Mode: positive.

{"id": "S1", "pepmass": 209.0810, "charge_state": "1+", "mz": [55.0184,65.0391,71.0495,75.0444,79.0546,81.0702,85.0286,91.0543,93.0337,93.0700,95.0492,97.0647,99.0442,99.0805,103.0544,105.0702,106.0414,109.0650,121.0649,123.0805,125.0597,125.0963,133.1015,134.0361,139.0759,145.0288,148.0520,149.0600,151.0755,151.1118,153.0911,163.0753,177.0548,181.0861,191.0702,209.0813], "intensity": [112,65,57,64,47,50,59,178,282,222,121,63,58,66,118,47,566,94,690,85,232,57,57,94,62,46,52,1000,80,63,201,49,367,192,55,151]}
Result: The ion is C11H13O4+. RT 216 s.
Annotated peaks: m/z 209.0813 C11H13O4+ precursor; m/z 191.0702 C11H11O3+ (H2O lost); m/z 181.0861 C10H13O3+ (CO lost); m/z 177.0548 C10H9O3+ (CH4O lost); m/z 163.0753 C10H11O2+ (CH2O2 lost); m/z 153.0911 C9H13O2+ (C2O2 lost); m/z 151.0755 C9H11O2+ (C2H2O2 lost); m/z 149.0600 C9H9O2+ (C2H4O2 lost); m/z 145.0288 C9H5O2+ (C2H8O2 lost); m/z 139.0759 C8H11O2+ (C3H2O2 lost); m/z 125.0963 C8H13O+ (C3O3 lost); m/z 125.0597 C7H9O2+ (C4H4O2 lost); m/z 123.0805 C8H11O+ (C3H2O3 lost); m/z 121.0649 C8H9O+ (C3H4O3 lost); m/z 109.0650 C7H9O+; m/z 106.0414 C7H6O+•; m/z 105.0702 C8H9+; m/z 103.0544 C8H7+; m/z 99.0442 C5H7O2+; m/z 97.0647 C6H9O+; m/z 95.0492 C6H7O+; m/z 93.0700 C7H9+; m/z 93.0337 C6H5O+; m/z 91.0543 C7H7+; m/z 85.0286 C4H5O2+; m/z 81.0702 C6H9+; m/z 79.0546 C6H7+; m/z 75.0444 C3H7O2+; m/z 71.0495 C4H7O+; m/z 65.0391 C5H5+; m/z 55.0184 C3H3O+

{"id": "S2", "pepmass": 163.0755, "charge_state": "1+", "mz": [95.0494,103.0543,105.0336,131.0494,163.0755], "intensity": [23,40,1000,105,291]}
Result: The ion is C10H11O2+. RT 221 s.
Annotated peaks: m/z 163.0755 C10H11O2+ precursor; m/z 131.0494 C9H7O+ (CH4O lost); m/z 105.0336 C7H5O+ (C3H6O lost); m/z 103.0543 C8H7+ (C2H4O2 lost)

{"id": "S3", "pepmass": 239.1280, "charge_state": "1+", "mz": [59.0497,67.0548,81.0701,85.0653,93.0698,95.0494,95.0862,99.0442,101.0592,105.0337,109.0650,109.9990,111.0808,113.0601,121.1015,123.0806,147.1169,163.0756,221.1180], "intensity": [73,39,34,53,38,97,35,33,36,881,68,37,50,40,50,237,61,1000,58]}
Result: Likely formula C13H18O4 ([M+H]+, ion C13H19O4+). Class: Benzene and substituted derivatives. RT 221 s.
Annotated peaks: m/z 221.1180 C13H17O3+ (H2O lost); m/z 163.0756 C10H11O2+ (C3H8O2 lost); m/z 147.1169 C11H15+ (C2H4O4 lost); m/z 123.0806 C8H11O+; m/z 121.1015 C9H13+; m/z 111.0808 C7H11O+; m/z 109.0650 C7H9O+; m/z 105.0337 C7H5O+; m/z 95.0494 C6H7O+; m/z 85.0653 C5H9O+; m/z 59.0497 C3H7O+

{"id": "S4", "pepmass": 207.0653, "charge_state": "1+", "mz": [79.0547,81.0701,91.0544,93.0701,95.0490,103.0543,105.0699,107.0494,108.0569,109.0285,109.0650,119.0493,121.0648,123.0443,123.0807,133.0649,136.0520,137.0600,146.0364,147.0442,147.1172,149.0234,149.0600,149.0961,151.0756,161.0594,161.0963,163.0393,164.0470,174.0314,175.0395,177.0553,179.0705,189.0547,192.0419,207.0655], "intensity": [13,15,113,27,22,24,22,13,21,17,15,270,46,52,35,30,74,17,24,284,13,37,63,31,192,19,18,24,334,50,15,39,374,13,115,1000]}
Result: Level 3: related to the [M+H-H2O]+ ion of 3,4-Dimethoxycinnamic acid, COc1ccc(C=CC(=O)O)cc1OC, with +O (+15.9949 Da). Ion formula C11H11O4+. The scaffold is a hypothesis. RT 222 s.
Annotated peaks: m/z 207.0655 C11H11O4+ precursor; m/z 192.0419 C10H8O4+•; m/z 179.0705 C10H11O3+ (CO lost); m/z 177.0553 C10H9O3+ (CH2O lost); m/z 164.0470 C9H8O3+•; m/z 163.0393 C9H7O3+ (C2H4O lost); m/z 161.0594 C10H9O2+ (CH2O2 lost); m/z 151.0756 C9H11O2+ (C2O2 lost); m/z 149.0600 C9H9O2+ (C2H2O2 lost); m/z 149.0234 C8H5O3+ (C3H6O lost); m/z 147.0442 C9H7O2+ (C2H4O2 lost); m/z 136.0520 C8H8O2+•; m/z 133.0649 C9H9O+ (C2H2O3 lost); m/z 123.0443 C7H7O2+ (C4H4O2 lost); m/z 121.0648 C8H9O+ (C3H2O3 lost); m/z 119.0493 C8H7O+ (C3H4O3 lost); m/z 107.0494 C7H7O+; m/z 105.0699 C8H9+; m/z 103.0543 C8H7+; m/z 95.0490 C6H7O+; m/z 91.0544 C7H7+; m/z 79.0547 C6H7+

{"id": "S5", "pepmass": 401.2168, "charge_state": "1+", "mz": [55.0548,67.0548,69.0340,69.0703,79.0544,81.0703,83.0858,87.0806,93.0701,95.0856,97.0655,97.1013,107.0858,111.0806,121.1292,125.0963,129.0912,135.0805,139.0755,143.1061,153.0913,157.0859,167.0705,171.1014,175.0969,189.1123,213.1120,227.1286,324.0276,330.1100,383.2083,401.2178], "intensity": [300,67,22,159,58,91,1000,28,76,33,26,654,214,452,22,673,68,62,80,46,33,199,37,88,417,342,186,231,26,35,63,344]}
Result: Best ion formula, uncertain: C20H33O8+. RT 226 s.
Annotated peaks: m/z 401.2178 C20H33O8+ precursor; m/z 227.1286 C12H19O4+; m/z 213.1120 C11H17O4+; m/z 189.1123 C9H17O4+; m/z 175.0969 C8H15O4+; m/z 171.1014 C9H15O3+; m/z 157.0859 C8H13O3+; m/z 143.1061 C8H15O2+; m/z 139.0755 C8H11O2+; m/z 135.0805 C9H11O+; m/z 129.0912 C7H13O2+; m/z 125.0963 C8H13O+; m/z 111.0806 C7H11O+; m/z 107.0858 C8H11+; m/z 97.1013 C7H13+; m/z 93.0701 C7H9+; m/z 83.0858 C6H11+; m/z 81.0703 C6H9+; m/z 79.0544 C6H7+; m/z 69.0703 C5H9+; m/z 67.0548 C5H7+; m/z 55.0548 C4H7+

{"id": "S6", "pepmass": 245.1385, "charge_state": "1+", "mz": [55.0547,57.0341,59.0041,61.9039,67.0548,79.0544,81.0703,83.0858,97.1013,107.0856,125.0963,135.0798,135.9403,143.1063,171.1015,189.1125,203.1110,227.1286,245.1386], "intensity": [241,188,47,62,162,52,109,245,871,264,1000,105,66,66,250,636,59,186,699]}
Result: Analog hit: Diethyl 2-methyl-3-oxosuccinate | CCOC(=O)C(=O)C(C)C(=O)OCC | [M+H]+ | delta +42.0470 | +C3H6. So [M+H]+ of C12H20O5. The scaffold is a hypothesis. RT 227 s.
Annotated peaks: m/z 245.1386 C12H21O5+ precursor; m/z 189.1125 C9H17O4+ (C3H4O lost); m/z 171.1015 C9H15O3+ (C3H6O2 lost); m/z 135.0798 C9H11O+; m/z 125.0963 C8H13O+; m/z 107.0856 C8H11+; m/z 97.1013 C7H13+; m/z 83.0858 C6H11+; m/z 81.0703 C6H9+; m/z 79.0544 C6H7+; m/z 67.0548 C5H7+; m/z 57.0341 C3H5O+; m/z 55.0547 C4H7+

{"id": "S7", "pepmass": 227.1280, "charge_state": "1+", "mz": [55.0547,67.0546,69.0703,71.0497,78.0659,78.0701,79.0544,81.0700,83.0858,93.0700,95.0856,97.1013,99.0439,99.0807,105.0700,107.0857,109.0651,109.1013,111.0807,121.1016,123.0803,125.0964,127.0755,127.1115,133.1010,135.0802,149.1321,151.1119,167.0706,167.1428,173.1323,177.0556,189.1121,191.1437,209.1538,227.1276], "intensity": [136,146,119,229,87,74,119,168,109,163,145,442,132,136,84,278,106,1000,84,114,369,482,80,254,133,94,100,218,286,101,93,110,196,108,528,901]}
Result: The ion is C12H19O4+. Possibly formed in the source. RT 227 s.
Annotated peaks: m/z 227.1276 C12H19O4+ precursor; m/z 189.1121 C9H17O4+ (C3H2 lost); m/z 167.0706 C9H11O3+ (C3H8O lost); m/z 151.1119 C10H15O+ (C2H4O3 lost); m/z 149.1321 C11H17+ (CH2O4 lost); m/z 135.0802 C9H11O+ (C3H8O3 lost); m/z 133.1010 C10H13+ (C2H6O4 lost); m/z 127.1115 C8H15O+; m/z 127.0755 C7H11O2+; m/z 125.0964 C8H13O+; m/z 123.0803 C8H11O+; m/z 121.1016 C9H13+; m/z 111.0807 C7H11O+; m/z 109.1013 C8H13+; m/z 109.0651 C7H9O+; m/z 107.0857 C8H11+; m/z 105.0700 C8H9+; m/z 99.0807 C6H11O+; m/z 99.0439 C5H7O2+; m/z 97.1013 C7H13+; m/z 95.0856 C7H11+; m/z 93.0700 C7H9+; m/z 83.0858 C6H11+; m/z 81.0700 C6H9+; m/z 79.0544 C6H7+; m/z 71.0497 C4H7O+; m/z 69.0703 C5H9+; m/z 67.0546 C5H7+; m/z 55.0547 C4H7+

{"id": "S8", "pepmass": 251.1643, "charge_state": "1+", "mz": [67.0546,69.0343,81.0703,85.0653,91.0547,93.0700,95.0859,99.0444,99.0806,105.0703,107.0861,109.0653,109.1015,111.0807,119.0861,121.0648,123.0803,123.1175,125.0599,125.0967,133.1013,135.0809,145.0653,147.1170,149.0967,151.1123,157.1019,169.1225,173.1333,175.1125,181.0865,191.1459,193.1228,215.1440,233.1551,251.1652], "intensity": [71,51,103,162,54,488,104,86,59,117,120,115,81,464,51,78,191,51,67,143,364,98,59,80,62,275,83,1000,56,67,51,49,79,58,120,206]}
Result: The ion is C15H23O3+. RT 228 s.
Annotated peaks: m/z 251.1652 C15H23O3+ precursor; m/z 215.1440 C15H19O+ (2 H2O lost); m/z 193.1228 C12H17O2+ (C3H6O lost); m/z 181.0865 C10H13O3+ (C5H10 lost); m/z 175.1125 C12H15O+ (C3H8O2 lost); m/z 173.1333 C13H17+ (C2H6O3 lost); m/z 169.1225 C10H17O2+ (C5H6O lost); m/z 157.1019 C12H13+ (C3H10O3 lost); m/z 151.1123 C10H15O+; m/z 149.0967 C10H13O+; m/z 147.1170 C11H15+; m/z 135.0809 C9H11O+; m/z 133.1013 C10H13+; m/z 125.0967 C8H13O+; m/z 125.0599 C7H9O2+; m/z 123.1175 C9H15+; m/z 123.0803 C8H11O+; m/z 121.0648 C8H9O+; m/z 119.0861 C9H11+; m/z 111.0807 C7H11O+; m/z 109.1015 C8H13+; m/z 109.0653 C7H9O+; m/z 107.0861 C8H11+; m/z 105.0703 C8H9+; m/z 99.0806 C6H11O+; m/z 99.0444 C5H7O2+; m/z 95.0859 C7H11+; m/z 93.0700 C7H9+; m/z 91.0547 C7H7+; m/z 85.0653 C5H9O+; m/z 81.0703 C6H9+; m/z 69.0343 C4H5O+; m/z 67.0546 C5H7+

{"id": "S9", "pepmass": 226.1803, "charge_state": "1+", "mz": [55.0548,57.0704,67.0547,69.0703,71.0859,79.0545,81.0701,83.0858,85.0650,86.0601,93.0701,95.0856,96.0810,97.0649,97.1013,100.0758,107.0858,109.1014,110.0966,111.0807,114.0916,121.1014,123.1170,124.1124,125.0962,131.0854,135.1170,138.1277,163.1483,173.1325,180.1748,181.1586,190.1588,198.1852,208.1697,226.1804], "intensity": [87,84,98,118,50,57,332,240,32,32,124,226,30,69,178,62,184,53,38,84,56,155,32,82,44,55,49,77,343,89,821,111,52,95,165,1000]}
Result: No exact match. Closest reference: FA 13:1;O2 ([M+H-H2O]+ 227.1642), shifted by -0.9840 (+HN -O). That gives C13H24NO2+. Likely change: O replaced by NH (such as acid to amide). The formula is firmer than the structure. RT 228 s.
Annotated peaks: m/z 226.1804 C13H24NO2+ precursor; m/z 181.1586 C12H21O+ (CH3NO lost); m/z 180.1748 C12H22N+ (CH2O2 lost); m/z 163.1483 C12H19+ (CH5NO2 lost); m/z 138.1277 C9H16N+ (C4H8O2 lost); m/z 135.1170 C10H15+ (C3H9NO2 lost); m/z 125.0962 C8H13O+; m/z 124.1124 C8H14N+; m/z 123.1170 C9H15+; m/z 121.1014 C9H13+; m/z 114.0916 C6H12NO+; m/z 111.0807 C7H11O+; m/z 110.0966 C7H12N+; m/z 109.1014 C8H13+; m/z 107.0858 C8H11+; m/z 100.0758 C5H10NO+; m/z 97.1013 C7H13+; m/z 97.0649 C6H9O+; m/z 96.0810 C6H10N+; m/z 95.0856 C7H11+; m/z 93.0701 C7H9+; m/z 85.0650 C5H9O+; m/z 83.0858 C6H11+; m/z 81.0701 C6H9+; m/z 79.0545 C6H7+; m/z 71.0859 C5H11+; m/z 69.0703 C5H9+; m/z 67.0547 C5H7+; m/z 57.0704 C4H9+; m/z 55.0548 C4H7+

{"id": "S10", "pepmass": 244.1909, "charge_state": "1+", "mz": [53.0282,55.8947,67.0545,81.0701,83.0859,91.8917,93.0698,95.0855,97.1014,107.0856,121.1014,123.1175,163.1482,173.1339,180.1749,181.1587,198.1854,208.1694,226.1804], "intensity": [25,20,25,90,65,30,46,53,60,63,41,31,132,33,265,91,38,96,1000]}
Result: Likely formula C13H25NO3 ([M+H]+, ion C13H26NO3+). RT 229 s.
Annotated peaks: m/z 226.1804 C13H24NO2+ (H2O lost); m/z 208.1694 C13H22NO+ (2 H2O lost); m/z 181.1587 C12H21O+ (CH5NO2 lost); m/z 180.1749 C12H22N+ (CH2O2 + H2O lost); m/z 163.1482 C12H19+ (CH7NO3 lost); m/z 121.1014 C9H13+; m/z 107.0856 C8H11+; m/z 97.1014 C7H13+; m/z 95.0855 C7H11+; m/z 93.0698 C7H9+; m/z 83.0859 C6H11+; m/z 81.0701 C6H9+
Candidates for C13H25NO3 [M+H]+, with the chance of each: 0.21 13-amino-13-oxotridecanoic acid, NC(=O)CCCCCCCCCCCC(=O)O (in silico); 0.79 other

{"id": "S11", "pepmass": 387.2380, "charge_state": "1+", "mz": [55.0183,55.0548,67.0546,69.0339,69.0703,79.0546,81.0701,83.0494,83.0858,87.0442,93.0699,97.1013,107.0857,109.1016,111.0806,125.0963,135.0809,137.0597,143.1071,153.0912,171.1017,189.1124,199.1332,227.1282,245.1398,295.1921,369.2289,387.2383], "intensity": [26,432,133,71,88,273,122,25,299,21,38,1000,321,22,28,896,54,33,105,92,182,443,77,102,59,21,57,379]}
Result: The ion is C20H35O7+. RT 229 s.
Annotated peaks: m/z 387.2383 C20H35O7+ precursor; m/z 227.1282 C12H19O4+; m/z 199.1332 C11H19O3+; m/z 189.1124 C9H17O4+; m/z 171.1017 C9H15O3+; m/z 153.0912 C9H13O2+; m/z 143.1071 C8H15O2+; m/z 135.0809 C9H11O+; m/z 125.0963 C8H13O+; m/z 107.0857 C8H11+; m/z 97.1013 C7H13+; m/z 83.0858 C6H11+; m/z 81.0701 C6H9+; m/z 79.0546 C6H7+; m/z 69.0703 C5H9+; m/z 69.0339 C4H5O+; m/z 67.0546 C5H7+; m/z 55.0548 C4H7+

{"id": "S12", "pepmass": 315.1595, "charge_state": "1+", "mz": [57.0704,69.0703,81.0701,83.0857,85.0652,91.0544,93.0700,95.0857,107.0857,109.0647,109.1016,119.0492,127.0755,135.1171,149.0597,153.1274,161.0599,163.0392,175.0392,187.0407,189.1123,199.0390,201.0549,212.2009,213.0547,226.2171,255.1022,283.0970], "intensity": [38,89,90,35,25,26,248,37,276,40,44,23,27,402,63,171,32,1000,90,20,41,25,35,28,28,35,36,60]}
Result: Likely formula C19H22O4 ([M+H]+, ion C19H23O4+). RT 232 s.
Annotated peaks: m/z 189.1123 C9H17O4+; m/z 175.0392 C10H7O3+; m/z 163.0392 C9H7O3+; m/z 153.1274 C10H17O+; m/z 149.0597 C9H9O2+; m/z 135.1171 C10H15+; m/z 109.1016 C8H13+; m/z 107.0857 C8H11+; m/z 93.0700 C7H9+; m/z 81.0701 C6H9+; m/z 69.0703 C5H9+
Candidates, with the chance of each: 0.12 CC(=CCOc1ccc2ccc(=O)oc2c1)CCC1OC1(C)C as [M+H]+; 0.12 Marmin, CC(=CCOc1ccc2ccc(=O)oc2c1)CCC(O)C(C)(C)O as [M+H-H2O]+; 0.06 C=C(C)C(O)CCC(C)=CCOc1ccc2ccc(=O)oc2c1 as [M+H]+; 0.03 7-(8-hydroxy-3,7-dimethylocta-2,6-dienoxy)chromen-2-one, CC(=CCCC(C)=CCOc1ccc2ccc(=O)oc2c1)CO as [M+H]+; 0.67 other

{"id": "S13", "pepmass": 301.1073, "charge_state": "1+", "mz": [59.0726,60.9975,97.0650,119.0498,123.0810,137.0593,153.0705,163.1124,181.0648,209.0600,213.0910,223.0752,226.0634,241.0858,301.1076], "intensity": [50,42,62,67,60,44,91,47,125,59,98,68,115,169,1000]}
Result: The ion is C17H17O5+. RT 233 s.
Annotated peaks: m/z 301.1076 C17H17O5+ precursor; m/z 241.0858 C15H13O3+ (C2H4O2 lost); m/z 226.0634 C14H10O3+•; m/z 223.0752 C15H11O2+ (C2H6O3 lost); m/z 213.0910 C14H13O2+ (C3H4O3 lost); m/z 209.0600 C14H9O2+ (C3H8O3 lost); m/z 181.0648 C13H9O+; m/z 153.0705 C12H9+; m/z 137.0593 C8H9O2+; m/z 123.0810 C8H11O+; m/z 119.0498 C8H7O+; m/z 97.0650 C6H9O+

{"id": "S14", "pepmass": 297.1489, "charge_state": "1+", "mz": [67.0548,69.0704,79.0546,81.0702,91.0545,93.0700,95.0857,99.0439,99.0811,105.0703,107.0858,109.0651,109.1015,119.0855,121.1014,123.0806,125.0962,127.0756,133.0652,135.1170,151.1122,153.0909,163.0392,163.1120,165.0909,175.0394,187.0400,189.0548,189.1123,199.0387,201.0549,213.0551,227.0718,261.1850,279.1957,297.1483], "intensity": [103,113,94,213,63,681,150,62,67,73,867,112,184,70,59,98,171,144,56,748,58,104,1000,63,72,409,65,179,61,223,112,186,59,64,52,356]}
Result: The ion is C19H21O3+. Class: Prenol lipids. RT 233 s.
Annotated peaks: m/z 297.1483 C19H21O3+ precursor; m/z 213.0551 C13H9O3+ (C6H12 lost); m/z 201.0549 C12H9O3+ (C7H12 lost); m/z 199.0387 C12H7O3+ (C7H14 lost); m/z 189.0548 C11H9O3+; m/z 187.0400 C11H7O3+; m/z 175.0394 C10H7O3+; m/z 165.0909 C10H13O2+; m/z 163.1120 C11H15O+; m/z 163.0392 C9H7O3+; m/z 153.0909 C9H13O2+; m/z 151.1122 C10H15O+; m/z 135.1170 C10H15+; m/z 133.0652 C9H9O+; m/z 127.0756 C7H11O2+; m/z 125.0962 C8H13O+; m/z 123.0806 C8H11O+; m/z 121.1014 C9H13+; m/z 119.0855 C9H11+; m/z 109.1015 C8H13+; m/z 109.0651 C7H9O+; m/z 107.0858 C8H11+; m/z 105.0703 C8H9+; m/z 99.0811 C6H11O+; m/z 99.0439 C5H7O2+; m/z 95.0857 C7H11+; m/z 93.0700 C7H9+; m/z 91.0545 C7H7+; m/z 81.0702 C6H9+; m/z 79.0546 C6H7+; m/z 69.0704 C5H9+; m/z 67.0548 C5H7+

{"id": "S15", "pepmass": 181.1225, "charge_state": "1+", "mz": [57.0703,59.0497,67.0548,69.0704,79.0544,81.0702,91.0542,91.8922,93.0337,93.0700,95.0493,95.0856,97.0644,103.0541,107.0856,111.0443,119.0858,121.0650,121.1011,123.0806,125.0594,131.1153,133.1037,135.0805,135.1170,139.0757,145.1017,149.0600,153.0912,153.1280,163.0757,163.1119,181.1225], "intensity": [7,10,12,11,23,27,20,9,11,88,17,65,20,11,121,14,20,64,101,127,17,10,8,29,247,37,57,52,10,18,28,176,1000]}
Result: Level 2: Dihydroactinidiolide | C11H16O2 | [M+H]+ | CC1(C)CCCC2(C)OC(=O)C=C12. RT 235 s.
Annotated peaks: m/z 181.1225 C11H17O2+ precursor; m/z 163.1119 C11H15O+ (H2O lost); m/z 153.1280 C10H17O+ (CO lost); m/z 145.1017 C11H13+ (2 H2O lost); m/z 139.0757 C8H11O2+ (C3H6 lost); m/z 135.1170 C10H15+ (CH2O2 lost); m/z 125.0594 C7H9O2+ (C4H8 lost); m/z 123.0806 C8H11O+ (C3H6O lost); m/z 121.1011 C9H13+ (C2H4O2 lost); m/z 121.0650 C8H9O+ (C3H8O lost); m/z 119.0858 C9H11+ (C2H6O2 lost); m/z 111.0443 C6H7O2+ (C5H10 lost); m/z 107.0856 C8H11+ (C3H6O2 lost); m/z 97.0644 C6H9O+ (C5H8O lost); m/z 95.0856 C7H11+ (C4H6O2 lost); m/z 93.0700 C7H9+ (C4H8O2 lost); m/z 91.0542 C7H7+ (C4H10O2 lost); m/z 81.0702 C6H9+; m/z 79.0544 C6H7+; m/z 69.0704 C5H9+; m/z 67.0548 C5H7+; m/z 59.0497 C3H7O+; m/z 57.0703 C4H9+

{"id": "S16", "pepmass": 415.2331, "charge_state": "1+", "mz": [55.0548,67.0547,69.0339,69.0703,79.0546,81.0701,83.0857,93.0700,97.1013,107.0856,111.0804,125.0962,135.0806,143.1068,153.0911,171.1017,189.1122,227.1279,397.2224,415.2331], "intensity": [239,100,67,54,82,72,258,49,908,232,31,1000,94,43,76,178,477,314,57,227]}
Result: The ion is C21H35O8+. RT 237 s.
Annotated peaks: m/z 415.2331 C21H35O8+ precursor; m/z 397.2224 C21H33O7+ (H2O lost); m/z 227.1279 C12H19O4+; m/z 189.1122 C9H17O4+; m/z 171.1017 C9H15O3+; m/z 153.0911 C9H13O2+; m/z 143.1068 C8H15O2+; m/z 135.0806 C9H11O+; m/z 125.0962 C8H13O+; m/z 107.0856 C8H11+; m/z 97.1013 C7H13+; m/z 93.0700 C7H9+; m/z 83.0857 C6H11+; m/z 81.0701 C6H9+; m/z 79.0546 C6H7+; m/z 69.0703 C5H9+; m/z 69.0339 C4H5O+; m/z 67.0547 C5H7+; m/z 55.0548 C4H7+

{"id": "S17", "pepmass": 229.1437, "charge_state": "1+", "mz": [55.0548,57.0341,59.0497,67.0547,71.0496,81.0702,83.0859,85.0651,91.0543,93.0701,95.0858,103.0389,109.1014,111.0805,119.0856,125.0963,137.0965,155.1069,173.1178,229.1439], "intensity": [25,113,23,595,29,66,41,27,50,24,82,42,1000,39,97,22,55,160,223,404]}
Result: Likely formula C12H20O4 ([M+H]+, ion C12H21O4+). RT 239 s.
Annotated peaks: m/z 229.1439 C12H21O4+ precursor; m/z 173.1178 C9H17O3+ (C3H4O lost); m/z 155.1069 C9H15O2+ (C3H6O2 lost); m/z 137.0965 C9H13O+ (C3H8O3 lost); m/z 119.0856 C9H11+; m/z 109.1014 C8H13+; m/z 103.0389 C4H7O3+; m/z 95.0858 C7H11+; m/z 91.0543 C7H7+; m/z 83.0859 C6H11+; m/z 81.0702 C6H9+; m/z 67.0547 C5H7+; m/z 57.0341 C3H5O+

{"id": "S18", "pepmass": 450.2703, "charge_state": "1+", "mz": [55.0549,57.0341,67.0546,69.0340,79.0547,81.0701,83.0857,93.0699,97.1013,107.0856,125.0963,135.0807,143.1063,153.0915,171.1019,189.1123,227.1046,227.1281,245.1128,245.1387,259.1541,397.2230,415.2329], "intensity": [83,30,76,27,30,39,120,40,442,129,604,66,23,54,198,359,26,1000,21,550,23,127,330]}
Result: Best ion formula, uncertain: C21H40NO9+. RT 239 s.
Annotated peaks: m/z 415.2329 C21H35O8+ (H2O + NH3 lost); m/z 397.2230 C21H33O7+ (2 H2O + NH3 lost); m/z 245.1387 C12H21O5+; m/z 227.1281 C12H19O4+; m/z 189.1123 C9H17O4+; m/z 171.1019 C9H15O3+; m/z 153.0915 C9H13O2+; m/z 135.0807 C9H11O+; m/z 125.0963 C8H13O+; m/z 107.0856 C8H11+; m/z 97.1013 C7H13+; m/z 93.0699 C7H9+; m/z 83.0857 C6H11+; m/z 67.0546 C5H7+; m/z 55.0549 C4H7+

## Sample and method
Organism or sample type: Homo sapiens
MS platform: Q Exactive
Run details: material: skin swab
Title: Pharm vs Control Skin study
